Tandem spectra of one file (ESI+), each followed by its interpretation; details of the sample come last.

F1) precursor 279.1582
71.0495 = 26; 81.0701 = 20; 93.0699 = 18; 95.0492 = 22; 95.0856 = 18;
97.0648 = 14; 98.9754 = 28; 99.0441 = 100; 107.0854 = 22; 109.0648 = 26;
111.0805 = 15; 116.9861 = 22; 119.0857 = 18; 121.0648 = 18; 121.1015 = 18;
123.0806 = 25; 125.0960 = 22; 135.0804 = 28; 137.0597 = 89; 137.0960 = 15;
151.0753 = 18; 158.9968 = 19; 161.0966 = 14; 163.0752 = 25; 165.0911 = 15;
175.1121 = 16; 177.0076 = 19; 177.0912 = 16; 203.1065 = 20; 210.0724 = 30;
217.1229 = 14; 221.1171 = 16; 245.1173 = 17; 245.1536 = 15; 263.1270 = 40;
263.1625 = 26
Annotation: The ion is C16H23O4+. Confidence 0.99. tR 2.6 min.
Peaks: 263.1270 C15H19O4+ loss of CH4 | 245.1173 C15H17O3+ loss of CH6O | 221.1171 C13H17O3+ loss of C3H6O | 217.1229 C14H17O2+ loss of C2H6O2 | 203.1065 C13H15O2+ loss of C3H8O2 | 177.0912 C11H13O2+ | 175.1121 C12H15O+ | 165.0911 C10H13O2+ | 163.0752 C10H11O2+ | 161.0966 C11H13O+ | 151.0753 C9H11O2+ | 137.0960 C9H13O+ | 137.0597 C8H9O2+ | 135.0804 C9H11O+ | 125.0960 C8H13O+ | 123.0806 C8H11O+ | 121.0648 C8H9O+ | 119.0857 C9H11+ | 111.0805 C7H11O+ | 109.0648 C7H9O+ | 107.0854 C8H11+ | 99.0441 C5H7O2+ | 97.0648 C6H9O+ | 95.0856 C7H11+ | 95.0492 C6H7O+ | 93.0699 C7H9+ | 81.0701 C6H9+ | 71.0495 C4H7O+

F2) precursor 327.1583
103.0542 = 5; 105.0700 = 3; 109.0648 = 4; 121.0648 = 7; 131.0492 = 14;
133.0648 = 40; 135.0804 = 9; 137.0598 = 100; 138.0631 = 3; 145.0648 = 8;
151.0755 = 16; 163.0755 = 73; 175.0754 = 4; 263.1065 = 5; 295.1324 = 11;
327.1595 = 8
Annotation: The ion is C20H23O4+. Confidence 1.00. tR 2.6 min.
Peaks: 327.1595 C20H23O4+ precursor | 295.1324 C19H19O3+ loss of CH4O | 263.1065 C18H15O2+ loss of C2H8O2 | 175.0754 C11H11O2+ | 163.0755 C10H11O2+ | 151.0755 C9H11O2+ | 145.0648 C10H9O+ | 137.0598 C8H9O2+ | 135.0804 C9H11O+ | 133.0648 C9H9O+ | 131.0492 C9H7O+ | 121.0648 C8H9O+ | 103.0542 C8H7+

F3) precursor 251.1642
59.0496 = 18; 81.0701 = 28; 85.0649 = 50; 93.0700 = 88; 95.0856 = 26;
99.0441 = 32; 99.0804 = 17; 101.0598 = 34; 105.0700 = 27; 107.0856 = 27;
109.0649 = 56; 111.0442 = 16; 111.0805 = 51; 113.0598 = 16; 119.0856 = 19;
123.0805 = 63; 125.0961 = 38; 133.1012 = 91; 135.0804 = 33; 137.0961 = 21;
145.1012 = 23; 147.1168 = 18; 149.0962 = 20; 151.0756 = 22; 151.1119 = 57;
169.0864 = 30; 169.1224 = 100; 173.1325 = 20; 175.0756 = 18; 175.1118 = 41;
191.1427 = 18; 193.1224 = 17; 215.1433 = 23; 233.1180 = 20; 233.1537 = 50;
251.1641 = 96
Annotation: The ion is C15H23O3+. Confidence 1.00. tR 2.6 min.
Peaks: 251.1641 C15H23O3+ precursor | 233.1537 C15H21O2+ loss of H2O | 215.1433 C15H19O+ loss of 2 H2O | 193.1224 C12H17O2+ loss of C3H6O | 191.1427 C13H19O+ loss of C2H4O2 | 175.1118 C12H15O+ loss of C3H8O2 | 173.1325 C13H17+ loss of C2H6O3 | 169.1224 C10H17O2+ loss of C5H6O | 169.0864 C9H13O3+ loss of C6H10 | 151.1119 C10H15O+ | 151.0756 C9H11O2+ | 149.0962 C10H13O+ | 147.1168 C11H15+ | 145.1012 C11H13+ | 137.0961 C9H13O+ | 135.0804 C9H11O+ | 125.0961 C8H13O+ | 123.0805 C8H11O+ | 119.0856 C9H11+ | 113.0598 C6H9O2+ | 111.0805 C7H11O+ | 111.0442 C6H7O2+ | 109.0649 C7H9O+ | 107.0856 C8H11+ | 105.0700 C8H9+ | 101.0598 C5H9O2+ | 99.0804 C6H11O+ | 99.0441 C5H7O2+ | 95.0856 C7H11+ | 93.0700 C7H9+ | 85.0649 C5H9O+ | 81.0701 C6H9+ | 59.0496 C3H7O+

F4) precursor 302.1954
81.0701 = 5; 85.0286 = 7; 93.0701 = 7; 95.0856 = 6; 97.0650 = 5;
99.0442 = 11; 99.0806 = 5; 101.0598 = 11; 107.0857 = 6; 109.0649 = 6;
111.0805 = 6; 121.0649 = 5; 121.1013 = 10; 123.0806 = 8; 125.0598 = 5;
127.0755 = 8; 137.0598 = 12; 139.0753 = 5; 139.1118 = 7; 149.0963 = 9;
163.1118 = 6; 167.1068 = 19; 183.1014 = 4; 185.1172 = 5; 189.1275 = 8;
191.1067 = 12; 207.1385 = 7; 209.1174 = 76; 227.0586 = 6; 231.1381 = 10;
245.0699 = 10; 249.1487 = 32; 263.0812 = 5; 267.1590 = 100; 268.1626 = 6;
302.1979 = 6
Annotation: Likely formula C15H24O5 ([M+NH4]+, ion C15H28NO5+). Confidence 0.98. tR 2.6 min.
Peaks: 302.1979 C15H28NO5+ precursor | 267.1590 C15H23O4+ loss of H2O + NH3 | 249.1487 C15H21O3+ loss of 2 H2O + NH3 | 231.1381 C15H19O2+ loss of H9NO3 | 209.1174 C12H17O3+ loss of C3H11NO2 | 207.1385 C13H19O2+ loss of C2H9NO3 | 191.1067 C12H15O2+ | 189.1275 C13H17O+ | 185.1172 C10H17O3+ | 183.1014 C10H15O3+ | 167.1068 C10H15O2+ | 163.1118 C11H15O+ | 149.0963 C10H13O+ | 139.1118 C9H15O+ | 139.0753 C8H11O2+ | 137.0598 C8H9O2+ | 127.0755 C7H11O2+ | 125.0598 C7H9O2+ | 123.0806 C8H11O+ | 121.0649 C8H9O+ | 111.0805 C7H11O+ | 109.0649 C7H9O+ | 107.0857 C8H11+ | 101.0598 C5H9O2+ | 99.0806 C6H11O+ | 99.0442 C5H7O2+ | 97.0650 C6H9O+ | 95.0856 C7H11+ | 93.0701 C7H9+ | 85.0286 C4H5O2+ | 81.0701 C6H9+

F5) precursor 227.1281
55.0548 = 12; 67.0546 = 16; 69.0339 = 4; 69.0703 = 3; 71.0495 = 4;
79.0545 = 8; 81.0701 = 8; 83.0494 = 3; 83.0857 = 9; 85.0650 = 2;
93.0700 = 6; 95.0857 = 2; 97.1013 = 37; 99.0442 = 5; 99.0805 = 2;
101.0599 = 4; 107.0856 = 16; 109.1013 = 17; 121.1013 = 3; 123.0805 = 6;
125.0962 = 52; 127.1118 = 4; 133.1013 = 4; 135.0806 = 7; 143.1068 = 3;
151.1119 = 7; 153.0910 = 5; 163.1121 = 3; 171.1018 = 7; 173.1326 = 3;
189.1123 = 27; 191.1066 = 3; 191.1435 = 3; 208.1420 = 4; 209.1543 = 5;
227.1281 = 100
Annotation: The ion is C12H19O4+. Confidence 1.00. tR 2.6 min.
Peaks: 227.1281 C12H19O4+ precursor | 191.1066 C12H15O2+ loss of 2 H2O | 189.1123 C9H17O4+ loss of C3H2 | 171.1018 C9H15O3+ loss of C3H4O | 163.1121 C11H15O+ loss of CH2O2 + H2O | 153.0910 C9H13O2+ loss of C3H6O2 | 151.1119 C10H15O+ loss of C2H4O3 | 143.1068 C8H15O2+ loss of C4H4O2 | 135.0806 C9H11O+ loss of C3H8O3 | 127.1118 C8H15O+ | 125.0962 C8H13O+ | 123.0805 C8H11O+ | 109.1013 C8H13+ | 107.0856 C8H11+ | 101.0599 C5H9O2+ | 99.0805 C6H11O+ | 99.0442 C5H7O2+ | 97.1013 C7H13+ | 95.0857 C7H11+ | 93.0700 C7H9+ | 85.0650 C5H9O+ | 83.0857 C6H11+ | 83.0494 C5H7O+ | 81.0701 C6H9+ | 79.0545 C6H7+ | 71.0495 C4H7O+ | 69.0703 C5H9+ | 69.0339 C4H5O+ | 67.0546 C5H7+ | 55.0548 C4H7+

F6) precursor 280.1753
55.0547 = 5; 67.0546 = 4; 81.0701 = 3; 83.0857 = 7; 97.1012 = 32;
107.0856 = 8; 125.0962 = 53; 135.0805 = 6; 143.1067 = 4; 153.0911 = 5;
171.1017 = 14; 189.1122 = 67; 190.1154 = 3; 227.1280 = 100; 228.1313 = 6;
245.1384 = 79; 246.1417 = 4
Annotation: Likely formula C12H22O6 ([M+NH4]+, ion C12H26NO6+). Confidence 1.00. tR 2.6 min.
Peaks: 245.1384 C12H21O5+ loss of H2O + NH3 | 227.1280 C12H19O4+ loss of 2 H2O + NH3 | 189.1122 C9H17O4+ loss of C3H9NO2 | 171.1017 C9H15O3+ | 153.0911 C9H13O2+ | 135.0805 C9H11O+ | 125.0962 C8H13O+ | 107.0856 C8H11+ | 97.1012 C7H13+ | 83.0857 C6H11+ | 67.0546 C5H7+ | 55.0547 C4H7+

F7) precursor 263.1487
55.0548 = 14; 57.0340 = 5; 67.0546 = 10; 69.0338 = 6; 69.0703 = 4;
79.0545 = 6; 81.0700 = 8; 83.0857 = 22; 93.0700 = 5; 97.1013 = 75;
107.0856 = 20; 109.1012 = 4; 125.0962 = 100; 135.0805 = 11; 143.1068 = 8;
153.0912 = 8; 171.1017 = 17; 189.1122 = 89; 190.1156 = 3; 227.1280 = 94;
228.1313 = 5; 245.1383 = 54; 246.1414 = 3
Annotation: [M+H]+ of C12H22O6. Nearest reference: MG 9:1;O2; the fit is partial. Class: monoacylglycerol. tR 2.6 min.
Peaks: 245.1383 C12H21O5+ loss of H2O | 227.1280 C12H19O4+ loss of 2 H2O | 189.1122 C9H17O4+ loss of C3H6O2 | 171.1017 C9H15O3+ loss of C3H8O3 | 153.0912 C9H13O2+ | 143.1068 C8H15O2+ | 135.0805 C9H11O+ | 125.0962 C8H13O+ | 109.1012 C8H13+ | 107.0856 C8H11+ | 97.1013 C7H13+ | 93.0700 C7H9+ | 83.0857 C6H11+ | 81.0700 C6H9+ | 79.0545 C6H7+ | 69.0703 C5H9+ | 69.0338 C4H5O+ | 67.0546 C5H7+ | 57.0340 C3H5O+ | 55.0548 C4H7+

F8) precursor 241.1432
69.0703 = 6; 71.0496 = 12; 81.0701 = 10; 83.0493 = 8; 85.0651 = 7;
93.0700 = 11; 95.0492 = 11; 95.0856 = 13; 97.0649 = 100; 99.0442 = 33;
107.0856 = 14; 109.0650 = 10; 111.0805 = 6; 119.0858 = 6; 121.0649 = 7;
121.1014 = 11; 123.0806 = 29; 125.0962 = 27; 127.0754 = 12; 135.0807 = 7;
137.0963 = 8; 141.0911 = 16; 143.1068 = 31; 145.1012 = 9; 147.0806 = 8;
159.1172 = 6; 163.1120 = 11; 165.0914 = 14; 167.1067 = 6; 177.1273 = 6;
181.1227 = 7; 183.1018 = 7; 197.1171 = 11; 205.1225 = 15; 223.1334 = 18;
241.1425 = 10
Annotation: The ion is C13H21O4+. Confidence 0.95. tR 2.6 min.
Peaks: 241.1425 C13H21O4+ precursor | 223.1334 C13H19O3+ loss of H2O | 205.1225 C13H17O2+ loss of 2 H2O | 197.1171 C11H17O3+ loss of C2H4O | 183.1018 C10H15O3+ loss of C3H6O | 181.1227 C11H17O2+ loss of C2H4O2 | 177.1273 C12H17O+ loss of CH2O2 + H2O | 167.1067 C10H15O2+ loss of C3H6O2 | 165.0914 C10H13O2+ loss of C3H8O2 | 163.1120 C11H15O+ loss of C2H6O3 | 159.1172 C12H15+ loss of CH6O4 | 147.0806 C10H11O+ loss of C3H10O3 | 145.1012 C11H13+ loss of C2H8O4 | 143.1068 C8H15O2+ loss of C5H6O2 | 141.0911 C8H13O2+ | 137.0963 C9H13O+ | 135.0807 C9H11O+ | 127.0754 C7H11O2+ | 125.0962 C8H13O+ | 123.0806 C8H11O+ | 121.0649 C8H9O+ | 119.0858 C9H11+ | 111.0805 C7H11O+ | 109.0650 C7H9O+ | 107.0856 C8H11+ | 99.0442 C5H7O2+ | 97.0649 C6H9O+ | 95.0856 C7H11+ | 95.0492 C6H7O+ | 93.0700 C7H9+ | 85.0651 C5H9O+ | 83.0493 C5H7O+ | 81.0701 C6H9+ | 71.0496 C4H7O+ | 69.0703 C5H9+

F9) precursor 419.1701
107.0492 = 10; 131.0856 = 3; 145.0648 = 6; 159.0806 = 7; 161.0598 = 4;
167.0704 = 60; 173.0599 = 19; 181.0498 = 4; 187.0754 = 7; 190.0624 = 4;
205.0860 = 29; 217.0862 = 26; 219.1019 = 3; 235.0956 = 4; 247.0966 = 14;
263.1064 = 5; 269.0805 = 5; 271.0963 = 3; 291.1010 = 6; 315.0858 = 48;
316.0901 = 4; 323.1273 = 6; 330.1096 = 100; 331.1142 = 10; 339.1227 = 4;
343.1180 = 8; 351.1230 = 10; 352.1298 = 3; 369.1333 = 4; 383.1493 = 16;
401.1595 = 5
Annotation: Level 3: C22H26O8 | [M+H]+ | syringaresinol or isomer | COc1cc(C2OCC3C(c4cc(OC)c(O)c(OC)c4)OCC23)cc(OC)c1O. Compound class: Lignans, neolignans and related compounds > Furanoid lignans. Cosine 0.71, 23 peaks. tR 2.7 min.
Peaks: 351.1230 C21H19O5+ loss of CH8O3 | 343.1180 C19H19O6+ loss of C3H8O2 | 339.1227 C20H19O5+ loss of C2H8O3 | 330.1096 C18H18O6+• | 315.0858 C17H15O6+ | 291.1010 C19H15O3+ | 247.0966 C14H15O4+ | 235.0956 C13H15O4+ | 219.1019 C13H15O3+ | 217.0862 C13H13O3+ | 205.0860 C12H13O3+ | 187.0754 C12H11O2+ | 181.0498 C9H9O4+ | 173.0599 C11H9O2+ | 167.0704 C9H11O3+ | 145.0648 C10H9O+ | 107.0492 C7H7O+

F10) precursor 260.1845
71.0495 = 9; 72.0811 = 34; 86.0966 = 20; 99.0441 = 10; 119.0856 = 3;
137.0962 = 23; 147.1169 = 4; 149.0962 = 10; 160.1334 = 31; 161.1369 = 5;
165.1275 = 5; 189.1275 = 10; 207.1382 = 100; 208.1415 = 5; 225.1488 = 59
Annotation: The ion is C13H26NO4+. Confidence 1.00. tR 2.7 min.
Peaks: 225.1488 C13H21O3+ loss of H2O + NH3 | 207.1382 C13H19O2+ loss of 2 H2O + NH3 | 189.1275 C13H17O+ loss of H9NO3 | 165.1275 C11H17O+ loss of C2H9NO3 | 160.1334 C8H18NO2+ | 149.0962 C10H13O+ | 137.0962 C9H13O+ | 99.0441 C5H7O2+ | 71.0495 C4H7O+

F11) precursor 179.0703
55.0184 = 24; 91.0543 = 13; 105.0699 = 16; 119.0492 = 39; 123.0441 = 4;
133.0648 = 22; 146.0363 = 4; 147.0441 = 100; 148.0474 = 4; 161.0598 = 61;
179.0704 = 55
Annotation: Neutral formula C10H10O3 ([M+H]+); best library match Coniferyl aldehyde, SMILES COc1cc(C=CC=O)ccc1O. Regioisomers cannot be ruled out by MS2. tR 2.7 min.
Peaks: 179.0704 C10H11O3+ precursor | 161.0598 C10H9O2+ loss of H2O | 147.0441 C9H7O2+ coumaroyl acylium | 133.0648 C9H9O+ loss of CH2O2 | 123.0441 C7H7O2+ from *c1ccc(O)c(OC)c1 | 119.0492 C8H7O+ loss of C2H4O2 | 105.0699 C8H9+ loss of C2H2O3 | 91.0543 C7H7+ benzyl/tropylium | 55.0184 C3H3O+

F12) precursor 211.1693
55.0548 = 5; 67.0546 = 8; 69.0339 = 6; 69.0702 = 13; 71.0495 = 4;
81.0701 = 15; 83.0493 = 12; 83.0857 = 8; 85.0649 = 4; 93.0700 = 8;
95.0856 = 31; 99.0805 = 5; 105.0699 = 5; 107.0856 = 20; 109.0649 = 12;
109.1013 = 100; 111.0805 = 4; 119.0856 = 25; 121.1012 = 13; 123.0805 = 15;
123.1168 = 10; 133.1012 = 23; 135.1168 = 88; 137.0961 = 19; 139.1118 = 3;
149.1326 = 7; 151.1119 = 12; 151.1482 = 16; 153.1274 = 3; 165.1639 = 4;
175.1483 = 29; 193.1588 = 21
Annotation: The ion is C13H23O2+. Confidence 1.00. tR 2.7 min.
Peaks: 193.1588 C13H21O+ loss of H2O | 175.1483 C13H19+ loss of 2 H2O | 165.1639 C12H21+ loss of CH2O2 | 151.1482 C11H19+ loss of C2H4O2 | 151.1119 C10H15O+ loss of C3H8O | 149.1326 C11H17+ loss of C2H6O2 | 137.0961 C9H13O+ loss of C4H10O | 135.1168 C10H15+ loss of C3H8O2 | 123.1168 C9H15+ loss of C4H8O2 | 123.0805 C8H11O+ loss of C5H12O | 109.1013 C8H13+ | 109.0649 C7H9O+ | 107.0856 C8H11+ | 105.0699 C8H9+ | 99.0805 C6H11O+ | 95.0856 C7H11+ | 93.0700 C7H9+ | 85.0649 C5H9O+ | 83.0857 C6H11+ | 83.0493 C5H7O+ | 81.0701 C6H9+ | 69.0702 C5H9+ | 69.0339 C4H5O+ | 67.0546 C5H7+ | 55.0548 C4H7+

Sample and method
Organism or sample type: Homo sapiens
Acquired on: Q Exactive
Sample metadata: extract: ethanol-water (9:1); clinical group: healthy; material: vagina; method: C18 positive ESI, Q Exactive
Study: Amerindians UrbanizationGradient
Tags: feces, urine, skin, urban
